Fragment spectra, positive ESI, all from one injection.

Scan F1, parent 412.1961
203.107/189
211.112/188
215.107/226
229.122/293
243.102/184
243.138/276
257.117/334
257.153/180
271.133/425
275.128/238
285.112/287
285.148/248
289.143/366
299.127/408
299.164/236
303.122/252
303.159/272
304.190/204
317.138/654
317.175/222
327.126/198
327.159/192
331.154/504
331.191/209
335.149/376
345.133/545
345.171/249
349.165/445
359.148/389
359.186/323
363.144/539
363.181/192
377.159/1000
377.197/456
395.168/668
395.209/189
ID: Composition C20H30NO8+; not identified further. RT 7.0 min.
Peaks: 377.159 = C20H25O7+ loss of H2O + NH3; 363.144 = C19H23O7+ loss of CH7NO; 359.148 = C20H23O6+ loss of 2 H2O + NH3; 349.165 = C19H25O6+ loss of CH5NO2; 345.133 = C19H21O6+ loss of CH9NO2; 335.149 = C18H23O6+ loss of C2H7NO2; 331.154 = C19H23O5+ loss of CH7NO3; 317.175 = C19H25O4+ loss of CH5NO4; 317.138 = C18H21O5+ loss of C2H9NO3; 304.190 = C18H26NO3+; 303.159 = C18H23O4+; 303.122 = C17H19O5+; 299.164 = C19H23O3+; 299.127 = C18H19O4+; 289.143 = C17H21O4+; 285.148 = C18H21O3+; 285.112 = C17H17O4+; 275.128 = C16H19O4+; 271.133 = C17H19O3+; 257.153 = C17H21O2+; 243.138 = C16H19O2+; 229.122 = C15H17O2+; 215.107 = C14H15O2+; 211.112 = C15H15O+; 203.107 = C13H15O2+

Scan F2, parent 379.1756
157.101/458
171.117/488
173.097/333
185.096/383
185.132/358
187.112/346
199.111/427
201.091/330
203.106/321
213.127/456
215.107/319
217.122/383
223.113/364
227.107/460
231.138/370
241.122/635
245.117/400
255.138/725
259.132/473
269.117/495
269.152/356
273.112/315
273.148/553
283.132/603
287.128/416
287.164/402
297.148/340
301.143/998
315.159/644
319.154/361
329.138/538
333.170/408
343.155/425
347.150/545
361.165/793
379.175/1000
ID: Composition C20H27O7+; not identified further. RT 7.0 min.
Peaks: 379.175 = C20H27O7+ (precursor); 361.165 = C20H25O6+ loss of H2O; 347.150 = C19H23O6+ loss of CH4O; 343.155 = C20H23O5+ loss of 2 H2O; 333.170 = C19H25O5+ loss of CH2O2; 329.138 = C19H21O5+ loss of CH6O2; 319.154 = C18H23O5+ loss of C2H4O2; 315.159 = C19H23O4+ loss of CH2O2 + H2O; 301.143 = C18H21O4+ loss of C2H6O3; 297.148 = C19H21O3+ loss of CH6O4; 287.164 = C18H23O3+ loss of C2H4O4; 287.128 = C17H19O4+ loss of C3H8O3; 283.132 = C18H19O3+ loss of C2H8O4; 273.148 = C17H21O3+; 273.112 = C16H17O4+; 269.152 = C18H21O2+; 269.117 = C17H17O3+; 259.132 = C16H19O3+; 255.138 = C17H19O2+; 245.117 = C15H17O3+; 241.122 = C16H17O2+; 231.138 = C15H19O2+; 227.107 = C15H15O2+; 217.122 = C14H17O2+; 215.107 = C14H15O2+; 213.127 = C15H17O+; 203.106 = C13H15O2+; 201.091 = C13H13O2+; 199.111 = C14H15O+; 187.112 = C13H15O+; 185.132 = C14H17+; 185.096 = C13H13O+; 173.097 = C12H13O+; 171.117 = C13H15+; 157.101 = C12H13+

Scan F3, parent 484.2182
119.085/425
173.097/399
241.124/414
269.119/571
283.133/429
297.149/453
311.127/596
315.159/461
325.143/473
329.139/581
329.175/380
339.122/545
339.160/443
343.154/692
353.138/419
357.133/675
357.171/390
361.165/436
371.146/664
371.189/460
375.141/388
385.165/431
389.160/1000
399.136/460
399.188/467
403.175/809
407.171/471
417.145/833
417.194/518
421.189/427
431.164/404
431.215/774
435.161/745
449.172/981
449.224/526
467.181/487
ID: Composition C23H34NO10+; not identified further. RT 7.0 min.
Peaks: 431.215 = C20H33NO9+•; 407.171 = C21H27O8+ loss of C2H7NO2; 403.175 = C22H27O7+ loss of CH7NO3; 399.188 = C19H29NO8+•; 389.160 = C21H25O7+ loss of C2H9NO3; 385.165 = C22H25O6+ loss of CH9NO4; 361.165 = C20H25O6+; 357.171 = C21H25O5+; 357.133 = C20H21O6+; 353.138 = C21H21O5+; 343.154 = C20H23O5+; 339.160 = C21H23O4+; 339.122 = C20H19O5+; 329.175 = C20H25O4+; 325.143 = C20H21O4+; 315.159 = C19H23O4+; 173.097 = C12H13O+; 119.085 = C9H11+

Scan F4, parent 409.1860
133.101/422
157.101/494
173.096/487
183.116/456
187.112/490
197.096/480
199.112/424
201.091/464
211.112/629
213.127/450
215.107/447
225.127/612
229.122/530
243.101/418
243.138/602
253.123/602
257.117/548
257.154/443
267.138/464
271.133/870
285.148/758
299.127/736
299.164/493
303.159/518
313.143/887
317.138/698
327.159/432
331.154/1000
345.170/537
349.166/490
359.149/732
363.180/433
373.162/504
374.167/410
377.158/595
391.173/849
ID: Not annotated. RT 7.0 min.

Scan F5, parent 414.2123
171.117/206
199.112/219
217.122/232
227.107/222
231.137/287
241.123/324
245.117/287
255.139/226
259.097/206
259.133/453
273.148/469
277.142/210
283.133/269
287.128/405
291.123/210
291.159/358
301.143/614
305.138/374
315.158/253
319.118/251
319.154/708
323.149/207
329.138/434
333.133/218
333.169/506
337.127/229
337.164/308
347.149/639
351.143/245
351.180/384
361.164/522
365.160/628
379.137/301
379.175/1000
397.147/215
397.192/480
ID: Ion C20H32NO8+, likely [M+NH4]+ of C20H28O8; structure open. RT 7.0 min.
Peaks: 379.175 = C20H27O7+ loss of H2O + NH3; 365.160 = C19H25O7+ loss of CH7NO; 361.164 = C20H25O6+ loss of 2 H2O + NH3; 351.180 = C19H27O6+ loss of CH5NO2; 351.143 = C18H23O7+ loss of C2H9NO; 347.149 = C19H23O6+ loss of CH9NO2; 337.164 = C18H25O6+ loss of C2H7NO2; 337.127 = C17H21O7+ loss of C3H11NO; 333.169 = C19H25O5+ loss of CH7NO3; 333.133 = C18H21O6+ loss of C2H11NO2; 329.138 = C19H21O5+ loss of CH11NO3; 323.149 = C17H23O6+ loss of C3H9NO2; 319.154 = C18H23O5+ loss of C2H9NO3; 319.118 = C17H19O6+ loss of C3H13NO2; 315.158 = C19H23O4+ loss of CH9NO4; 305.138 = C17H21O5+; 301.143 = C18H21O4+; 291.159 = C17H23O4+; 287.128 = C17H19O4+; 283.133 = C18H19O3+; 273.148 = C17H21O3+; 255.139 = C17H19O2+; 231.137 = C15H19O2+; 227.107 = C15H15O2+; 217.122 = C14H17O2+; 199.112 = C14H15O+; 171.117 = C13H15+

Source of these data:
Source given for the study: environmental samples
Instrument: Q Exactive
Method: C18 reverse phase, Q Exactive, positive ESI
Extract: solid phase extraction (PPL), methanol
Material: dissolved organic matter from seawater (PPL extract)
Dataset: Lab ETNP 2017 and 2018
Tags: DOM, marine metabolomes
